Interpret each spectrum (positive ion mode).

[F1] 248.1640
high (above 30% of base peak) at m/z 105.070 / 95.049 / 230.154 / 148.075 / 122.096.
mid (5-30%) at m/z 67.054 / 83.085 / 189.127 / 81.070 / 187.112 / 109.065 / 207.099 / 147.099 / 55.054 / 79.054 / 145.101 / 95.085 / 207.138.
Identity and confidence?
C15H22NO2+; most likely C15H21NO2 as [M+H]+. No structure assigned. Estimated probability 0.93. tR 247 s.
Assigned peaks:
m/z 55.054 C4H7+
m/z 67.054 C5H7+
m/z 79.054 C6H7+
m/z 81.070 C6H9+
m/z 83.085 C6H11+
m/z 95.049 C6H7O+
m/z 95.085 C7H11+
m/z 105.070 C8H9+
m/z 109.065 C7H9O+
m/z 122.096 C8H12N+
m/z 145.101 C11H13+
m/z 148.075 C9H10NO+
m/z 187.112 C13H15O+
m/z 189.127 C13H17O+
m/z 207.138 C13H19O2+
m/z 230.154 C15H20NO+

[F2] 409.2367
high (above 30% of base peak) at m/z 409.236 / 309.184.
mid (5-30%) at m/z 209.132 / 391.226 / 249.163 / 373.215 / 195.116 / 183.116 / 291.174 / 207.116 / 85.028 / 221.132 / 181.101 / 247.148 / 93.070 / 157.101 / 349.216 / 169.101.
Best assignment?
Ion formula C26H33O4+; adduct and structure open. Estimated probability 0.97. tR 245 s.
Assigned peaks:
m/z 85.028 C4H5O2+
m/z 93.070 C7H9+
m/z 157.101 C12H13+
m/z 169.101 C13H13+
m/z 181.101 C14H13+
m/z 183.116 C14H15+
m/z 195.116 C15H15+
m/z 207.116 C16H15+
m/z 209.132 C16H17+
m/z 221.132 C17H17+
m/z 247.148 C19H19+
m/z 249.163 C19H21+
m/z 291.174 C21H23O+
m/z 309.184 C21H25O2+
m/z 349.216 C24H29O2+
m/z 373.215 C26H29O2+
m/z 391.226 C26H31O3+
m/z 409.236 C26H33O4+ precursor

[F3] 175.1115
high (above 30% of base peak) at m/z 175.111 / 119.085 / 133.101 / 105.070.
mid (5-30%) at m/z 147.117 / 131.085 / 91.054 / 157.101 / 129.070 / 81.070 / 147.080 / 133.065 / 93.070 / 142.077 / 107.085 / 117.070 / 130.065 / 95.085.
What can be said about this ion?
Ion formula C12H15O+; adduct and structure open. Estimated probability 1.00. tR 257 s.
Assigned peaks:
m/z 81.070 C6H9+
m/z 91.054 C7H7+
m/z 93.070 C7H9+
m/z 95.085 C7H11+
m/z 105.070 C8H9+
m/z 107.085 C8H11+
m/z 117.070 C9H9+
m/z 119.085 C9H11+
m/z 129.070 C10H9+
m/z 131.085 C10H11+
m/z 133.065 C9H9O+
m/z 133.101 C10H13+
m/z 142.077 C11H10+•
m/z 147.080 C10H11O+
m/z 147.117 C11H15+
m/z 157.101 C12H13+
m/z 175.111 C12H15O+ precursor

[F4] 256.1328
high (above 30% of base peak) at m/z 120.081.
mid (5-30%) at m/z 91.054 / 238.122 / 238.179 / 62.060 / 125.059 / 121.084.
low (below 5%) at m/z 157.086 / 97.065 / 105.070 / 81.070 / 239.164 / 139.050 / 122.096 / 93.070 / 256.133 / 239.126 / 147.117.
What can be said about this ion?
C16H18NO2+; most likely C16H17NO2 as [M+H]+. No structure assigned. Class: Benzene and substituted derivatives. Estimated probability 0.97. tR 246 s.
Assigned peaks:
m/z 62.060 C2H8NO+
m/z 91.054 C7H7+
m/z 120.081 C8H10N+
m/z 125.059 C7H9O2+
m/z 238.122 C16H16NO+
m/z 256.133 C16H18NO2+ precursor

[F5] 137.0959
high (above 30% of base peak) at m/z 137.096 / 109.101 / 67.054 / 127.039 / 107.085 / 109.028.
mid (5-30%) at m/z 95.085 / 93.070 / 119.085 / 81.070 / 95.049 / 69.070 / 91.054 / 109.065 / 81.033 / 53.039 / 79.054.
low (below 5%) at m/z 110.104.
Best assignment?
Ion formula C9H13O+; adduct and structure open. Estimated probability 1.00. tR 221 s.
Assigned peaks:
m/z 53.039 C4H5+
m/z 67.054 C5H7+
m/z 69.070 C5H9+
m/z 79.054 C6H7+
m/z 81.033 C5H5O+
m/z 81.070 C6H9+
m/z 91.054 C7H7+
m/z 93.070 C7H9+
m/z 95.049 C6H7O+
m/z 95.085 C7H11+
m/z 107.085 C8H11+
m/z 109.065 C7H9O+
m/z 109.101 C8H13+
m/z 119.085 C9H11+
m/z 137.096 C9H13O+ precursor

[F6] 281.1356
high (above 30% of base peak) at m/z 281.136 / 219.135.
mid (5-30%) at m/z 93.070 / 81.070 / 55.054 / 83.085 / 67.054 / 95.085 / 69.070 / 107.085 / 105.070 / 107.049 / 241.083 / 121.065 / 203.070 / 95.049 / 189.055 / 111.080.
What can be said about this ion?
Ion formula C13H22NaO5+; adduct and structure open. Another ion of the same compound would help confirm this. Estimated probability 0.95. tR 233 s.
Assigned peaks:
m/z 55.054 C4H7+
m/z 67.054 C5H7+
m/z 69.070 C5H9+
m/z 81.070 C6H9+
m/z 83.085 C6H11+
m/z 93.070 C7H9+
m/z 95.049 C6H7O+
m/z 95.085 C7H11+
m/z 105.070 C8H9+
m/z 107.049 C7H7O+
m/z 107.085 C8H11+
m/z 111.080 C7H11O+
m/z 121.065 C8H9O+
m/z 219.135 C12H20NaO2+
m/z 281.136 C13H22NaO5+ precursor

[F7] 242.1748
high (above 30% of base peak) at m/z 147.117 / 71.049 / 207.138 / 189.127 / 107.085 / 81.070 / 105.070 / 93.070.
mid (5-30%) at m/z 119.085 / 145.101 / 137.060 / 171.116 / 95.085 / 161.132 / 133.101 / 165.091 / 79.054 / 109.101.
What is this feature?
Ion formula C13H24NO3+; adduct and structure open. Estimated probability 0.99. tR 242 s.
Assigned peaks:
m/z 71.049 C4H7O+
m/z 79.054 C6H7+
m/z 81.070 C6H9+
m/z 93.070 C7H9+
m/z 95.085 C7H11+
m/z 105.070 C8H9+
m/z 107.085 C8H11+
m/z 109.101 C8H13+
m/z 119.085 C9H11+
m/z 133.101 C10H13+
m/z 145.101 C11H13+
m/z 147.117 C11H15+
m/z 161.132 C12H17+
m/z 165.091 C10H13O2+
m/z 171.116 C13H15+
m/z 189.127 C13H17O+
m/z 207.138 C13H19O2+

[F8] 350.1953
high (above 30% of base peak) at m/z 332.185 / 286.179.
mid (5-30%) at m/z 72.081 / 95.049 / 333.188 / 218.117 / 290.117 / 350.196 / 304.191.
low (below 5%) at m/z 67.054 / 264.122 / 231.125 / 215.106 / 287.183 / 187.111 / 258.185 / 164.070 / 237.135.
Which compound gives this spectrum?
Ion formula C19H28NO5+; adduct and structure open. Estimated probability 1.00. tR 254 s.
Assigned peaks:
m/z 67.054 C5H7+
m/z 72.081 C4H10N+
m/z 95.049 C6H7O+
m/z 218.117 C13H16NO2+
m/z 286.179 C18H24NO2+
m/z 304.191 C18H26NO3+
m/z 332.185 C19H26NO4+
m/z 350.196 C19H28NO5+ precursor

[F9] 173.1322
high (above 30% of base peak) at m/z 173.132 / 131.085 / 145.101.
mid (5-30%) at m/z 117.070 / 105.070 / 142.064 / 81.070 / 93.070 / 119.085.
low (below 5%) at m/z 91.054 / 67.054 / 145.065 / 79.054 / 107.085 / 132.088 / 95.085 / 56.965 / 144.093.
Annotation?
Ion formula C13H17+; adduct and structure open. Estimated probability 0.99. tR 222 s.
Assigned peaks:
m/z 67.054 C5H7+
m/z 79.054 C6H7+
m/z 81.070 C6H9+
m/z 91.054 C7H7+
m/z 93.070 C7H9+
m/z 95.085 C7H11+
m/z 105.070 C8H9+
m/z 107.085 C8H11+
m/z 117.070 C9H9+
m/z 119.085 C9H11+
m/z 131.085 C10H11+
m/z 145.101 C11H13+
m/z 173.132 C13H17+ precursor

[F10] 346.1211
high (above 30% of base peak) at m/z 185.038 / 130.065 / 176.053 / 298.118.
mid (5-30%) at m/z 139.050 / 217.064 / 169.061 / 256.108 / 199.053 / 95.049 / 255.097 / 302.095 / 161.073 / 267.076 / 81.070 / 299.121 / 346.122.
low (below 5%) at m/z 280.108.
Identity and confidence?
C17H20N3O3S+; most likely C17H19N3O3S as [M+H]+. No structure assigned. Estimated probability 0.99. tR 248 s.
Assigned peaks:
m/z 81.070 C6H9+
m/z 95.049 C6H7O+
m/z 130.065 C9H8N+
m/z 139.050 C6H7N2O2+
m/z 161.073 C6H13N2OS+
m/z 169.061 C7H9N2O3+
m/z 176.053 C10H10NS+
m/z 256.108 C14H14N3O2+
m/z 267.076 C15H11N2O3+
m/z 280.108 C16H14N3O2+
m/z 298.118 C16H16N3O3+
m/z 302.095 C15H16N3O2S+
m/z 346.122 C17H20N3O3S+ precursor

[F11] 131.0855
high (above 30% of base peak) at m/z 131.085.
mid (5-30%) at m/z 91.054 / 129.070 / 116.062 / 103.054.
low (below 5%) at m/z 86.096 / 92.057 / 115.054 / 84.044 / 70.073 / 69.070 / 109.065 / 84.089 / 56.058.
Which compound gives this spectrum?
Level 4: C10H11+. tR 239 s.
Assigned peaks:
m/z 91.054 C7H7+
m/z 103.054 C8H7+
m/z 115.054 C9H7+
m/z 116.062 C9H8+•
m/z 131.085 C10H11+ precursor

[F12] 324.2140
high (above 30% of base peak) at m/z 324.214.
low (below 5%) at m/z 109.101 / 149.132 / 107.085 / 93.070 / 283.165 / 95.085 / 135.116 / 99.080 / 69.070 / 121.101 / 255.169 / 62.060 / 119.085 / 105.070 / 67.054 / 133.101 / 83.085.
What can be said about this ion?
C16H31NNaO4+; most likely C16H31NO4 as [M+Na]+. No structure assigned. Class: Carboxylic acids and derivatives. Another ion of the same compound would help confirm this. Estimated probability 0.91. tR 246 s.
Assigned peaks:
m/z 62.060 C2H8NO+
m/z 67.054 C5H7+
m/z 69.070 C5H9+
m/z 83.085 C6H11+
m/z 93.070 C7H9+
m/z 95.085 C7H11+
m/z 99.080 C6H11O+
m/z 105.070 C8H9+
m/z 107.085 C8H11+
m/z 109.101 C8H13+
m/z 119.085 C9H11+
m/z 133.101 C10H13+
m/z 135.116 C10H15+
m/z 149.132 C11H17+
m/z 324.214 C16H31NNaO4+ precursor

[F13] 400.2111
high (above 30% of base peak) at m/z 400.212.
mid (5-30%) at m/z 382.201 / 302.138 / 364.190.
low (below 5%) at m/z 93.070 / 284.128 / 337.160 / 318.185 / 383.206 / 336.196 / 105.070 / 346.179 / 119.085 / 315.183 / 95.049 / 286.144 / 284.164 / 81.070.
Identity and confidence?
Ion formula C23H30NO5+; adduct and structure open. Estimated probability 1.00. tR 238 s.
Assigned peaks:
m/z 81.070 C6H9+
m/z 93.070 C7H9+
m/z 95.049 C6H7O+
m/z 105.070 C8H9+
m/z 119.085 C9H11+
m/z 284.128 C17H18NO3+
m/z 284.164 C18H22NO2+
m/z 286.144 C17H20NO3+
m/z 302.138 C17H20NO4+
m/z 315.183 C19H25NO3+•
m/z 318.185 C22H24NO+
m/z 336.196 C22H26NO2+
m/z 346.179 C23H24NO2+
m/z 364.190 C23H26NO3+
m/z 382.201 C23H28NO4+
m/z 400.212 C23H30NO5+ precursor

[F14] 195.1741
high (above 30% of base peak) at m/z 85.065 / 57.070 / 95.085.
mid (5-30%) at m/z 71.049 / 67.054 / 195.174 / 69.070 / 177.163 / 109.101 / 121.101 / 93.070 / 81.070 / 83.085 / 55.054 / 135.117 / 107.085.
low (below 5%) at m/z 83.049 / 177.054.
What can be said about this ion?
Ion formula C13H23O+; adduct and structure open. Estimated probability 1.00. tR 255 s.
Assigned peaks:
m/z 55.054 C4H7+
m/z 57.070 C4H9+
m/z 67.054 C5H7+
m/z 69.070 C5H9+
m/z 71.049 C4H7O+
m/z 81.070 C6H9+
m/z 83.049 C5H7O+
m/z 83.085 C6H11+
m/z 85.065 C5H9O+
m/z 93.070 C7H9+
m/z 95.085 C7H11+
m/z 107.085 C8H11+
m/z 109.101 C8H13+
m/z 135.117 C10H15+
m/z 177.163 C13H21+
m/z 195.174 C13H23O+ precursor

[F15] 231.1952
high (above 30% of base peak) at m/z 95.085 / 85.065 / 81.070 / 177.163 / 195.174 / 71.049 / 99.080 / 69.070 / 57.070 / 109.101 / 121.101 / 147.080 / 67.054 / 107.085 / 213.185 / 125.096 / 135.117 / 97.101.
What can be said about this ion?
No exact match. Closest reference: 12-Hydroxy lauric acid, O=C(O)CCCCCCCCCCCO ([M+H]+ 217.1798), shifted by +14.0157 (+CH2). Likely C13H26O3, observed as [M+H]+. The formula is firmer than the structure. tR 240 s.
Assigned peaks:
m/z 57.070 C4H9+
m/z 67.054 C5H7+
m/z 69.070 C5H9+
m/z 71.049 C4H7O+
m/z 81.070 C6H9+
m/z 85.065 C5H9O+
m/z 95.085 C7H11+
m/z 97.101 C7H13+
m/z 99.080 C6H11O+
m/z 107.085 C8H11+
m/z 109.101 C8H13+
m/z 125.096 C8H13O+
m/z 135.117 C10H15+
m/z 177.163 C13H21+
m/z 195.174 C13H23O+
m/z 213.185 C13H25O2+

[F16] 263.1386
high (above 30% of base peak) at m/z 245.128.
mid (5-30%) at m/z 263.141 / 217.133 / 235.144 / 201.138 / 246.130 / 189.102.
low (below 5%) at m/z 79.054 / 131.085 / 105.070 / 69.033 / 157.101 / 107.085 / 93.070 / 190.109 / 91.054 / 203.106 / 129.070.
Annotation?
C14H19N2O3+; most likely C14H18N2O3 as [M+H]+. No structure assigned. Estimated probability 0.91. tR 254 s.
Assigned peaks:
m/z 189.102 C11H13N2O+
m/z 201.138 C13H17N2+
m/z 217.133 C13H17N2O+
m/z 235.144 C13H19N2O2+
m/z 245.128 C14H17N2O2+
m/z 263.141 C14H19N2O3+ precursor

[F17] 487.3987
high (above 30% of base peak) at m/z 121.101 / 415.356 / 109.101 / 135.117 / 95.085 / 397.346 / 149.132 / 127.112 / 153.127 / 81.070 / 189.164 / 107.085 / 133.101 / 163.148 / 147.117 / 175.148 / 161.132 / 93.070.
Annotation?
C28H55O6+; most likely C28H54O6 as [M+H]+. No structure assigned. Class: Prenol lipids. Estimated probability 0.91. tR 239 s.
Assigned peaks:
m/z 81.070 C6H9+
m/z 93.070 C7H9+
m/z 95.085 C7H11+
m/z 107.085 C8H11+
m/z 109.101 C8H13+
m/z 127.112 C8H15O+
m/z 133.101 C10H13+
m/z 135.117 C10H15+
m/z 147.117 C11H15+
m/z 149.132 C11H17+
m/z 153.127 C10H17O+
m/z 161.132 C12H17+
m/z 163.148 C12H19+
m/z 175.148 C13H19+
m/z 189.164 C14H21+
m/z 397.346 C28H45O+
m/z 415.356 C28H47O2+

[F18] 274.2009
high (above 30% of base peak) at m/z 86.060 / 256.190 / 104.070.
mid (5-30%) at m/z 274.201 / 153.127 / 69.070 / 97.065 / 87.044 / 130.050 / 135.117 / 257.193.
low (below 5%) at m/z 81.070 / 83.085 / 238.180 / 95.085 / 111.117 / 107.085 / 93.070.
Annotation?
C14H28NO4+; most likely C14H27NO4 as [M+H]+. No structure assigned. Class: Carboxylic acids and derivatives. Estimated probability 0.98. tR 255 s.
Assigned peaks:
m/z 69.070 C5H9+
m/z 81.070 C6H9+
m/z 86.060 C4H8NO+
m/z 87.044 C4H7O2+
m/z 97.065 C6H9O+
m/z 104.070 C4H10NO2+
m/z 130.050 C5H8NO3+
m/z 135.117 C10H15+
m/z 153.127 C10H17O+
m/z 256.190 C14H26NO3+
m/z 274.201 C14H28NO4+ precursor

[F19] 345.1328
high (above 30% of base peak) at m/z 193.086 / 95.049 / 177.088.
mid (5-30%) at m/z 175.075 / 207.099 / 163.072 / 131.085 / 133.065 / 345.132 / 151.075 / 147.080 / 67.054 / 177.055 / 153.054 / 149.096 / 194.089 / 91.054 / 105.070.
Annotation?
Ion formula C19H21O6+; adduct and structure open. Estimated probability 0.99. tR 231 s.
Assigned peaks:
m/z 67.054 C5H7+
m/z 91.054 C7H7+
m/z 95.049 C6H7O+
m/z 105.070 C8H9+
m/z 131.085 C10H11+
m/z 133.065 C9H9O+
m/z 147.080 C10H11O+
m/z 149.096 C10H13O+
m/z 151.075 C9H11O2+
m/z 153.054 C8H9O3+
m/z 175.075 C11H11O2+
m/z 177.055 C10H9O3+
m/z 193.086 C11H13O3+
m/z 345.132 C19H21O6+ precursor

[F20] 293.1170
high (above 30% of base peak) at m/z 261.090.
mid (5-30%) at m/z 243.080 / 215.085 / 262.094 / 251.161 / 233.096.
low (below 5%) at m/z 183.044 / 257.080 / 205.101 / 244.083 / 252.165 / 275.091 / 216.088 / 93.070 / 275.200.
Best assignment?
C19H17O3+; most likely C19H16O3 as [M+H]+. No structure assigned. Class: Benzene and substituted derivatives. Estimated probability 0.98. tR 243 s.
Assigned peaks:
m/z 183.044 C12H7O2+
m/z 215.085 C17H11+
m/z 233.096 C17H13O+
m/z 243.080 C18H11O+
m/z 261.090 C18H13O2+

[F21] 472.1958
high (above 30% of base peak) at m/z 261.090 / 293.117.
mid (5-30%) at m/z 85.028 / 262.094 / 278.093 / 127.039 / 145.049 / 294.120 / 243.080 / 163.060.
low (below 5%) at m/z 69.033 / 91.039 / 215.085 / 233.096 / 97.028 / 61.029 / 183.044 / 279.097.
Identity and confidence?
C25H30NO8+; most likely C25H26O8 as [M+NH4]+. No structure assigned. Class: Benzene and substituted derivatives. Estimated probability 0.99. tR 243 s.
Assigned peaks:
m/z 85.028 C4H5O2+
m/z 127.039 C6H7O3+
m/z 145.049 C6H9O4+
m/z 163.060 C6H11O5+
m/z 243.080 C18H11O+
m/z 261.090 C18H13O2+
m/z 278.093 C18H14O3+•
m/z 293.117 C19H17O3+
Structure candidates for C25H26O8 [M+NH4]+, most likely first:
Methyl-terfestatin A, COc1c(OC2OC(CO)C(O)C(O)C2O)c(-c2ccccc2)cc(O)c1-c1ccccc1: 0.10
COc1c(-c2ccccc2)cc(OC2OC(CO)C(O)C(O)C2O)c(-c2ccccc2)c1O (in silico): 0.03
none of these: 0.87

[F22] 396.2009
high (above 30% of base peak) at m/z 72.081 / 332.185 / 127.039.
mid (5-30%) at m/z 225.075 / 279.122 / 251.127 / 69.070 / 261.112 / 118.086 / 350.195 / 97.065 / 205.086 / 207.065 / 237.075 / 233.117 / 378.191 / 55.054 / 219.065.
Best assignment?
C20H30NO7+; most likely C20H29NO7 as [M+H]+. No structure assigned. Class: Carboxylic acids and derivatives. Estimated probability 0.85. tR 253 s.
Assigned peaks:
m/z 55.054 C4H7+
m/z 69.070 C5H9+
m/z 72.081 C4H10N+
m/z 97.065 C6H9O+
m/z 118.086 C5H12NO2+
m/z 127.039 C6H7O3+
m/z 205.086 C12H13O3+
m/z 207.065 C11H11O4+
m/z 219.065 C12H11O4+
m/z 225.075 C11H13O5+
m/z 233.117 C14H17O3+
m/z 237.075 C12H13O5+
m/z 251.127 C14H19O4+
m/z 261.112 C15H17O4+
m/z 279.122 C15H19O5+
m/z 332.185 C19H26NO4+
m/z 350.195 C19H28NO5+
m/z 378.191 C20H28NO6+

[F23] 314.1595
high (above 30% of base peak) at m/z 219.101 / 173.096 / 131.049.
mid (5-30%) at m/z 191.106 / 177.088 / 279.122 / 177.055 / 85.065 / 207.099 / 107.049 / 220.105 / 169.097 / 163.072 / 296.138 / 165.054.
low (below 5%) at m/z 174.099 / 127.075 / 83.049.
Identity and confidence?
C15H24NO6+; most likely C15H20O6 as [M+NH4]+. No structure assigned. Estimated probability 0.98. tR 229 s.
Assigned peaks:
m/z 85.065 C5H9O+
m/z 107.049 C7H7O+
m/z 127.075 C7H11O2+
m/z 131.049 C9H7O+
m/z 165.054 C9H9O3+
m/z 173.096 C12H13O+
m/z 191.106 C12H15O2+
m/z 219.101 C13H15O3+
m/z 279.122 C15H19O5+
Structure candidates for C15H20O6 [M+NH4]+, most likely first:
CC(=O)OC(COc1ccc(CC(=O)O)cc1)C(C)(C)O (in silico): 0.12
none of these: 0.88

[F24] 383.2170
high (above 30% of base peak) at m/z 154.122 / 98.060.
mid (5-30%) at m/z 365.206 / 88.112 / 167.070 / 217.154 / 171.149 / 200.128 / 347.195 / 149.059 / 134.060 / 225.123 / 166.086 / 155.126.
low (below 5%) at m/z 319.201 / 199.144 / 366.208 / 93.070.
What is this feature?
C19H31N2O6+; most likely C19H30N2O6 as [M+H]+. No structure assigned. Estimated probability 0.77. tR 252 s.
Assigned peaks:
m/z 88.112 C5H14N+
m/z 98.060 C5H8NO+
m/z 134.060 C8H8NO+
m/z 149.059 C9H9O2+
m/z 154.122 C9H16NO+
m/z 166.086 C9H12NO2+
m/z 167.070 C9H11O3+
m/z 171.149 C9H19N2O+
m/z 200.128 C10H18NO3+
m/z 217.154 C10H21N2O3+
m/z 225.123 C11H17N2O3+
m/z 319.201 C18H27N2O3+
m/z 347.195 C19H27N2O4+
m/z 365.206 C19H29N2O5+

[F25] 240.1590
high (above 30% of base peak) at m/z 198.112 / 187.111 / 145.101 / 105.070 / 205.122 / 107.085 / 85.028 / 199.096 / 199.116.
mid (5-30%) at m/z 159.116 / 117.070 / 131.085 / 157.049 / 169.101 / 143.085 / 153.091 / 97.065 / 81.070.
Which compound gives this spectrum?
Ion formula C13H22NO3+; adduct and structure open. Estimated probability 1.00. tR 254 s.
Assigned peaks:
m/z 81.070 C6H9+
m/z 85.028 C4H5O2+
m/z 97.065 C6H9O+
m/z 105.070 C8H9+
m/z 107.085 C8H11+
m/z 117.070 C9H9+
m/z 131.085 C10H11+
m/z 143.085 C11H11+
m/z 145.101 C11H13+
m/z 153.091 C9H13O2+
m/z 159.116 C12H15+
m/z 169.101 C13H13+
m/z 187.111 C13H15O+
m/z 198.112 C10H16NO3+
m/z 205.122 C13H17O2+

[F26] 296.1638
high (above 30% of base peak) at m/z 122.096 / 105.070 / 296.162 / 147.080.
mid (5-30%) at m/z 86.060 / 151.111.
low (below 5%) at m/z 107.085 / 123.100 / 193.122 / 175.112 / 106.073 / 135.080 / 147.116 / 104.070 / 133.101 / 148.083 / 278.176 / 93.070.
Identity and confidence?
Ion formula C19H22NO2+; adduct and structure open. Estimated probability 1.00. tR 235 s.
Assigned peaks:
m/z 86.060 C4H8NO+
m/z 105.070 C8H9+
m/z 122.096 C8H12N+
m/z 147.080 C10H11O+
m/z 151.111 C10H15O+
m/z 296.162 C19H22NO2+ precursor

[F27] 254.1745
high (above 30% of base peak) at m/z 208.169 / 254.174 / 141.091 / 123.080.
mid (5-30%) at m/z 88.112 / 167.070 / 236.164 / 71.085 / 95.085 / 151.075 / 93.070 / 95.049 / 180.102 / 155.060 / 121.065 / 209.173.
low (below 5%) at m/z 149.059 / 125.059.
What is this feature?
C14H24NO3+; most likely C14H23NO3 as [M+H]+. No structure assigned. Estimated probability 0.82. tR 256 s.
Assigned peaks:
m/z 71.085 C5H11+
m/z 88.112 C5H14N+
m/z 93.070 C7H9+
m/z 95.049 C6H7O+
m/z 95.085 C7H11+
m/z 121.065 C8H9O+
m/z 123.080 C8H11O+
m/z 125.059 C7H9O2+
m/z 141.091 C8H13O2+
m/z 151.075 C9H11O2+
m/z 167.070 C9H11O3+
m/z 180.102 C10H14NO2+
m/z 208.169 C13H22NO+
m/z 236.164 C14H22NO2+
m/z 254.174 C14H24NO3+ precursor

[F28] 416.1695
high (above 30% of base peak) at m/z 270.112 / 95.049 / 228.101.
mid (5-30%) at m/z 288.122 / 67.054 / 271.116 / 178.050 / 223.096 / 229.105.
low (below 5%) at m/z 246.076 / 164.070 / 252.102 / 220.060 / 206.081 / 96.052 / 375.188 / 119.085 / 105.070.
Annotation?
C22H26NO7+; most likely C22H25NO7 as [M+H]+. No structure assigned. Estimated probability 0.83. tR 233 s.
Assigned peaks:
m/z 67.054 C5H7+
m/z 95.049 C6H7O+
m/z 164.070 C9H10NO2+
m/z 178.050 C9H8NO3+
m/z 223.096 C12H15O4+
m/z 228.101 C14H14NO2+
m/z 246.076 C13H12NO4+
m/z 270.112 C16H16NO3+
m/z 288.122 C16H18NO4+

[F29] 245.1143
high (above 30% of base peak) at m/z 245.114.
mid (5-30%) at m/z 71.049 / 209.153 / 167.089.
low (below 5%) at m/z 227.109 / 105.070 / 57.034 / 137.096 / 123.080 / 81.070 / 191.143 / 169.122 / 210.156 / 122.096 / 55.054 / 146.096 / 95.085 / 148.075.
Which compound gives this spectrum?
C13H18NaO3+; most likely C13H18O3 as [M+Na]+. No structure assigned. Estimated probability 0.94. tR 253 s.
Assigned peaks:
m/z 55.054 C4H7+
m/z 57.034 C3H5O+
m/z 71.049 C4H7O+
m/z 81.070 C6H9+
m/z 95.085 C7H11+
m/z 105.070 C8H9+
m/z 123.080 C8H11O+
m/z 137.096 C9H13O+
m/z 169.122 C10H17O2+
m/z 245.114 C13H18NaO3+ precursor

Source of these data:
Species: Alternaria
Mass spectrometer: Q Exactive
Preparation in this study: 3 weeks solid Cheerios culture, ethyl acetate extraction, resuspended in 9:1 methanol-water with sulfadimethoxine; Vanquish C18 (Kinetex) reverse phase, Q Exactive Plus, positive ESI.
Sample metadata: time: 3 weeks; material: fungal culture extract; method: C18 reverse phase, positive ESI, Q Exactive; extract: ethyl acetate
Project: Chemical and Genetic Fungal Diversity
